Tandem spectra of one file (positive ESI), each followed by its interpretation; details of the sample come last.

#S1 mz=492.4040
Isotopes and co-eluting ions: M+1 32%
102.1275 ... 1.00 / 85.1010 ... 0.10 = C6H13+ / 149.0229 ... 0.04 / 71.0854 ... 0.04 / 57.0700 ... 0.03 / 60.0810 ... 0.03
What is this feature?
Tentative composition C30H54NO4+. Confidence 0.81. Retention time: 1058 s. Energy setting: 30.

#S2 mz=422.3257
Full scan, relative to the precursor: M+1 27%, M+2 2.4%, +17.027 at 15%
149.0229 ... 1.00 = C8H5O3+ / 167.0336 ... 0.14 = C8H7O4+ / 71.0854 ... 0.10 = C5H11+ / 57.0698 ... 0.09 = C4H9+ / 92.0106 ... 0.04 / 200.0647 ... 0.03 / 58.9355 ... 0.03
What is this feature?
Likely formula C25H40O4 ([M+NH4]+, ion C25H44NO4+). Confidence 0.94. Retention time: 1062 s. Energy setting: 30.

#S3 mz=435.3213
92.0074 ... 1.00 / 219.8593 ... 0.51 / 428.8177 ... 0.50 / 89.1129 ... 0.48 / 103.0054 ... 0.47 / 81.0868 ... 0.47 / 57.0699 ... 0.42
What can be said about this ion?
Not annotated. Retention time: 1064 s. Energy setting: 30.

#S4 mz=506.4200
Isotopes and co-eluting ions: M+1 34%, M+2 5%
60.0809 ... 1.00 / 88.1121 ... 0.33 / 102.1276 ... 0.16 / 71.0852 ... 0.14 = C5H11+ / 126.9628 ... 0.12
Annotation?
Tentative composition C31H56NO4+. Confidence 0.73. Retention time: 1064 s. Energy setting: 30.

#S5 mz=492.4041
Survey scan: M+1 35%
102.1275 ... 1.00 / 85.1010 ... 0.12 = C6H13+ / 57.0700 ... 0.04 = C4H9+ / 71.0854 ... 0.04 = C5H11+ / 149.0230 ... 0.03
What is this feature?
Tentative composition C30H54NO4+. Confidence 0.81. Retention time: 1065 s. Energy setting: 30.

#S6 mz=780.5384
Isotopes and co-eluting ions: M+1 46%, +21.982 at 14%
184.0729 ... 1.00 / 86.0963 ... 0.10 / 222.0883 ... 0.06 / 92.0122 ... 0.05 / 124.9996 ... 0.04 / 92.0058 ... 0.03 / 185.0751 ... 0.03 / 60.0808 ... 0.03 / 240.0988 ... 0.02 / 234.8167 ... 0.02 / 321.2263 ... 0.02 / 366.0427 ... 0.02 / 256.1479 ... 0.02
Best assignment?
No annotation. Retention time: 1065 s. Energy setting: 30.

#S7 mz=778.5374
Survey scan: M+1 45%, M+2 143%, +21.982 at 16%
184.0728 ... 1.00 = C5H15NO4P+ / 86.0961 ... 0.06 = C5H12N+ / 92.0099 ... 0.06 / 769.0843 ... 0.03 / 609.5572 ... 0.03 / 518.0061 ... 0.03 / 240.0220 ... 0.03 / 571.5149 ... 0.03 / 403.8475 ... 0.03 / 354.9752 ... 0.03 / 60.0808 ... 0.03 / 421.7643 ... 0.03
Best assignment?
Lipid: PC 36:6 (C44H76NO8P, [M+H]+). Retention time: 1065 s. Energy setting: 30.

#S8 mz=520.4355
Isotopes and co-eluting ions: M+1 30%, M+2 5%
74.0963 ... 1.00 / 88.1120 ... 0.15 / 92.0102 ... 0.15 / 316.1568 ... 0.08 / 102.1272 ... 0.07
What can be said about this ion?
Tentative composition C32H58NO4+. Confidence 0.65. Retention time: 1065 s. Energy setting: 30.

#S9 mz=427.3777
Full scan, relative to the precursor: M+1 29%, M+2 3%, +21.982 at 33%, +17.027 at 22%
203.1275 ... 1.00 = C10H19O4+ / 139.1113 ... 0.48 = C9H15O+ / 71.0854 ... 0.23 = C5H11+ / 57.0699 ... 0.18 = C4H9+ / 121.1004 ... 0.16 = C9H13+ / 185.1169 ... 0.11 = C10H17O3+ / 81.0696 ... 0.06 = C6H9+ / 149.0955 ... 0.04 = C10H13O+ / 93.0702 ... 0.04 = C7H9+ / 167.1062 ... 0.04 / 97.0643 ... 0.03 / 227.1953 ... 0.03 / 214.9339 ... 0.03 / 145.9685 ... 0.03 / 59.0467 ... 0.03 / 53.0284 ... 0.02
Identity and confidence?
Likely formula C26H50O4 ([M+H]+, ion C26H51O4+). Confidence 0.95. Retention time: 1065 s. Energy setting: 30.
Structure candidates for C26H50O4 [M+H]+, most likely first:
  bis (2ethylhexyl) sebacate, CCCCC(CC)COC(=O)CCCCCCCCC(=O)OCC(CC)CCCC: 0.11
  Dioctyl sebacate, CCCCCCCCOC(=O)CCCCCCCCC(=O)OCCCCCCCC: 0.08
  something else: 0.81

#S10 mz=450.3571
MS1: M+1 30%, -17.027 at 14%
60.0809 ... 1.00 = C3H10N+ / 149.0232 ... 0.09 = C8H5O3+ / 92.0095 ... 0.05 / 450.3603 ... 0.03 = precursor
What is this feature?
The ion is C27H48NO4+. Confidence 0.97. Retention time: 1066 s. Energy setting: 30.

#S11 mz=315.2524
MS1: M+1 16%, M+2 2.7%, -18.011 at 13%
203.1276 ... 1.00 = C10H19O4+ / 139.1112 ... 0.67 = C9H15O+ / 121.1010 ... 0.48 = C9H13+ / 92.0112 ... 0.37 / 71.0854 ... 0.28 / 185.1171 ... 0.23 = C10H17O3+ / 81.0694 ... 0.13 = C6H9+ / 97.0650 ... 0.12 = C6H9O+ / 82.9908 ... 0.12 / 107.0947 ... 0.11
Which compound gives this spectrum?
C18H34O4, [M+H]+: Dibutyl sebacate or an isomer (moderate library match). CCCCOC(=O)CCCCCCCCC(=O)OCCCC. Class: Fatty Acyls. Retention time: 1067 s. Energy setting: 30.

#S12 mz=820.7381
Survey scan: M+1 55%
549.4852 ... 1.00 = C35H65O4+ / 547.4674 ... 0.45 / 95.0852 ... 0.14 = C7H11+ / 237.2213 ... 0.13 = C16H29O+ / 92.0086 ... 0.11 / 727.8963 ... 0.10 / 186.2183 ... 0.10 / 239.9439 ... 0.09 / 184.0732 ... 0.09 / 343.1339 ... 0.09 / 217.0151 ... 0.09 / 613.7320 ... 0.09 / 121.1174 ... 0.08 / 75.0764 ... 0.08
What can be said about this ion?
Level 3: TG 48:2 | C51H94O6 | [M+NH4]+. Retention time: 1067 s. Energy setting: 30.

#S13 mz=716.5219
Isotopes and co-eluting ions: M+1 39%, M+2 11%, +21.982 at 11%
184.0727 ... 1.00 = C5H15NO4P+ / 86.0962 ... 0.05 = C5H12N+ / 272.1265 ... 0.04 / 476.0404 ... 0.04 / 590.8456 ... 0.04 / 109.0617 ... 0.04 / 81.9451 ... 0.03 / 120.8693 ... 0.03 / 60.0810 ... 0.03
Best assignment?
The ion is C39H75NO8P+. Confidence 0.93. Retention time: 1068 s. Energy setting: 30.

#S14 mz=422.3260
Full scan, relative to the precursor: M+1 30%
149.0230 ... 1.00 = C8H5O3+ / 71.0854 ... 0.12 = C5H11+ / 167.0344 ... 0.12 = C8H7O4+ / 57.0699 ... 0.08 = C4H9+ / 92.0113 ... 0.03 / 109.1193 ... 0.03 / 76.9138 ... 0.03
Which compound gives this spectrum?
Likely formula C25H40O4 ([M+NH4]+, ion C25H44NO4+). Class: Benzene and substituted derivatives. Confidence 0.94. Retention time: 1069 s. Energy setting: 30.

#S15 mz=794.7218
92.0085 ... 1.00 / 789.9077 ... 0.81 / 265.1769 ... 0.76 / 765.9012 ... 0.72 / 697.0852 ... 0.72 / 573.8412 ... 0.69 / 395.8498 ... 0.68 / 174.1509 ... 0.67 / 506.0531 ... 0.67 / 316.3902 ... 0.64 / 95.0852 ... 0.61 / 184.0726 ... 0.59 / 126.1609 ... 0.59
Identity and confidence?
No confident match or formula. Retention time: 1069 s. Energy setting: 30.

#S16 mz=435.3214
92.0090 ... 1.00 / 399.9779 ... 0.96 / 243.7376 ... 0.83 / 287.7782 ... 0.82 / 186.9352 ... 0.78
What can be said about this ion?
Unassigned. Retention time: 1070 s. Energy setting: 30.

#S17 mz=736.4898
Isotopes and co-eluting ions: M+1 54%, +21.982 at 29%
311.2572 ... 1.00 = C19H35O3+ / 595.4669 ... 0.87 / 95.0853 ... 0.42 = C7H11+ / 69.0697 ... 0.40 = C5H9+ / 121.1011 ... 0.40 = C9H13+ / 81.0698 ... 0.39 = C6H9+ / 105.0697 ... 0.37 = C8H9+ / 92.0070 ... 0.36 / 79.0541 ... 0.33 = C6H7+ / 109.1014 ... 0.30 = C8H13+ / 97.1009 ... 0.30 = C7H13+ / 159.1167 ... 0.29 = C12H15+ / 408.1534 ... 0.28 / 67.0542 ... 0.27 = C5H7+ / 93.0697 ... 0.26 = C7H9+ / 273.2325 ... 0.24 / 659.9536 ... 0.24 / 92.8835 ... 0.24 / 91.0536 ... 0.23 = C7H7+ / 117.0696 ... 0.23 = C9H9+ / 455.2568 ... 0.22 / 369.3318 ... 0.22
Which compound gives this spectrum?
PE 36:6, C41H70NO8P, [M+H]+; phosphatidylethanolamine by its class-specific fragments. Retention time: 1071 s. Energy setting: 30.

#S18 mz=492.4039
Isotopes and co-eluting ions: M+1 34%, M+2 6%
102.1275 ... 1.00 / 85.1009 ... 0.12 = C6H13+ / 149.0231 ... 0.06 = C8H5O3+ / 71.0856 ... 0.05 = C5H11+ / 57.0699 ... 0.04 / 60.0808 ... 0.02
Best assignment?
Tentative composition C30H54NO4+. Confidence 0.81. Retention time: 1071 s. Energy setting: 30.

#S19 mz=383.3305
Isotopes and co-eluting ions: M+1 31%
383.3296 ... 1.00 = precursor / 81.0696 ... 0.21 = C6H9+ / 92.0089 ... 0.05 / 247.2430 ... 0.05 / 227.8303 ... 0.04 / 157.1005 ... 0.04 = C12H13+ / 171.7862 ... 0.04
Which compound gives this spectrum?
The ion is C27H43O+. Class: Steroids and steroid derivatives. Confidence 0.92. Retention time: 1073 s. Energy setting: 30.
Structure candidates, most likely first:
  3,5-cholestadien-7-one, CC(C)CCCC(C)C1CCC2C3C(=O)C=C4C=CCCC4(C)C3CCC12C as [M+H]+: 0.27
  7-Oxocholesterol, CC(C)CCCC(C)C1CCC2C3C(=O)C=C4CC(O)CCC4(C)C3CCC12C as [M+H-H2O]+: 0.15
  CC(C)CCCC(C)C1CCC2C3C(C=O)=C4C=CCCC4(C)C3CCC12C as [M+H]+: 0.07
  something else: 0.51

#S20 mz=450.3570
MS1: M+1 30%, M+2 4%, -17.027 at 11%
60.0808 ... 1.00 = C3H10N+ / 149.0230 ... 0.11 = C8H5O3+ / 92.0113 ... 0.04 / 450.3610 ... 0.04 = precursor / 167.0336 ... 0.03 / 92.0056 ... 0.02
What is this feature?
The ion is C27H48NO4+. Confidence 0.97. Retention time: 1073 s. Energy setting: 30.

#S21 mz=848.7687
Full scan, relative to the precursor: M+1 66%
577.5157 ... 1.00 = C37H69O4+ / 549.4894 ... 0.95 / 83.0848 ... 0.67 = C6H11+ / 95.0853 ... 0.65 = C7H11+ / 780.4533 ... 0.65 / 575.5002 ... 0.53 = C37H67O4+ / 568.8929 ... 0.51 / 92.0119 ... 0.50 / 92.0076 ... 0.49 / 146.0191 ... 0.46 / 109.1009 ... 0.46 = C8H13+ / 141.9575 ... 0.39
Identity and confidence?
Level 3: TG 50:2 | C53H98O6 | [M+NH4]+. Retention time: 1074 s. Energy setting: 30.

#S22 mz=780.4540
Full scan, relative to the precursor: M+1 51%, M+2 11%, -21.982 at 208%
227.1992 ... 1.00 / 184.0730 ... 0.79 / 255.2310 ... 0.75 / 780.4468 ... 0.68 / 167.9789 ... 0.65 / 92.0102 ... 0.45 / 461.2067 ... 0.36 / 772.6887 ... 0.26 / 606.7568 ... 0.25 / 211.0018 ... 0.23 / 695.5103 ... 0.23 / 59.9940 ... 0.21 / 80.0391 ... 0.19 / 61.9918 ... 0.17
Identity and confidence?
Not annotated. Retention time: 1075 s. Energy setting: 30.

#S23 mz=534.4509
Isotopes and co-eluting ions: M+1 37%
88.1118 ... 1.00 = C5H14N+ / 190.1723 ... 0.05 / 74.0963 ... 0.05 = C4H12N+ / 102.1279 ... 0.05 = C6H16N+ / 471.8148 ... 0.04 / 71.0855 ... 0.04 = C5H11+ / 142.1173 ... 0.04
Which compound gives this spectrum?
Level 4: C33H60NO4+. Retention time: 1075 s. Energy setting: 30.

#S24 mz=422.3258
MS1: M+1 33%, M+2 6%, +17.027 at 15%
149.0230 ... 1.00 = C8H5O3+ / 71.0854 ... 0.12 = C5H11+ / 167.0343 ... 0.11 = C8H7O4+ / 57.0698 ... 0.10 = C4H9+ / 92.0086 ... 0.05 / 61.0522 ... 0.04 / 294.7985 ... 0.03 / 52.9267 ... 0.03 / 56.0582 ... 0.02
Best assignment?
Likely formula C25H40O4 ([M+NH4]+, ion C25H44NO4+). Class: Benzene and substituted derivatives. Confidence 0.94. Retention time: 1076 s. Energy setting: 30.

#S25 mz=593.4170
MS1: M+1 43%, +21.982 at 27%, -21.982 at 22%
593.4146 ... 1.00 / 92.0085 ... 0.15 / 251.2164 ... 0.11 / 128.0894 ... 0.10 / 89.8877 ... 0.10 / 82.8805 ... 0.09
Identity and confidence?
No confident match or formula. Retention time: 1077 s. Energy setting: 30.

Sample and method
Source: Mus musculus
Mass spectrometer: Thermo Q Exactive Orbitrap
Run details: genotype: wild type; time: 96 h; material: differentiated adipocytes (cultured cells); treatment: even-chain fatty acid mix (FA 16:0, FA 16:1(9Z)); dose: 100 uM; strain: 3T3-L1
Project: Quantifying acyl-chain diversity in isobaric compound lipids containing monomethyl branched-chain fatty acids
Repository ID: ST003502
